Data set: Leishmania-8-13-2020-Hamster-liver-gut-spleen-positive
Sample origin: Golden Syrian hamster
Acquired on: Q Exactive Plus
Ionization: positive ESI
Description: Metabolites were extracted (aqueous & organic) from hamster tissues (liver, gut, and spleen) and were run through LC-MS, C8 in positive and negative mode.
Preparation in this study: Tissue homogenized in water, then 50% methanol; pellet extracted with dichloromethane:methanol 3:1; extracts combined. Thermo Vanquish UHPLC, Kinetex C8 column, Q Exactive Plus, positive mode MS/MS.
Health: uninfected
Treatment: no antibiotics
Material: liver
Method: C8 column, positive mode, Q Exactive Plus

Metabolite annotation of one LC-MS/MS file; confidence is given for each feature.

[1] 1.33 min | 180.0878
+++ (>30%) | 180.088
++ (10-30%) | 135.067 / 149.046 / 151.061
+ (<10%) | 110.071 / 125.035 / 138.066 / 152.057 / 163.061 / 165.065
The ion is C7H10N5O+. Estimated probability 0.99.
Peak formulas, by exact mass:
m/z 110.071 C5H8N3+ (C2H2N2O lost)
m/z 135.067 C6H7N4+ (CH3NO lost)
m/z 138.066 C6H8N3O+ (CH2N2 lost)
m/z 149.046 C6H5N4O+ (CH5N lost)
m/z 151.061 C6H7N4O+ (CH3N lost)
m/z 152.057 C5H6N5O+ (C2H4 lost)
m/z 163.061 C7H7N4O+ (NH3 lost)
m/z 165.065 C6H7N5O+•
m/z 180.088 C7H10N5O+ precursor

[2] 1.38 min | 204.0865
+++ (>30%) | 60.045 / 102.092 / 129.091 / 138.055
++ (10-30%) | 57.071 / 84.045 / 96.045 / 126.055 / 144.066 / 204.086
The ion is C8H14NO5+. Estimated probability 0.93.
Peak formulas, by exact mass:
m/z 57.071 C4H9+
m/z 60.045 C2H6NO+
m/z 84.045 C4H6NO+
m/z 96.045 C5H6NO+
m/z 102.092 C5H12NO+
m/z 126.055 C6H8NO2+ (C2H6O3 lost)
m/z 129.091 C7H13O2+ (CHNO3 lost)
m/z 138.055 C7H8NO2+ (CH6O3 lost)
m/z 144.066 C6H10NO3+ (C2H4O2 lost)
m/z 204.086 C8H14NO5+ precursor

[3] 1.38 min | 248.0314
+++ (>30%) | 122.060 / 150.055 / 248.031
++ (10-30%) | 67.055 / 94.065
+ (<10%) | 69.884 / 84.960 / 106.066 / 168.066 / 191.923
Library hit: Pyridoxal 5'-phosphate; C8H10NO6P; [M+H]+; Cc1ncc(COP(=O)(O)O)c(C=O)c1O. (Organoheterocyclic compounds / Pyridines and derivatives).
Peak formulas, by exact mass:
m/z 67.055 C5H7+
m/z 94.065 C6H8N+
m/z 106.066 C7H8N+
m/z 122.060 C7H8NO+
m/z 150.055 C8H8NO2+ from *Cc1cnc(C)c(O)c1C=O
m/z 168.066 C8H10NO3+ from *OCc1cnc(C)c(O)c1C=O
m/z 248.031 C8H11NO6P+ precursor
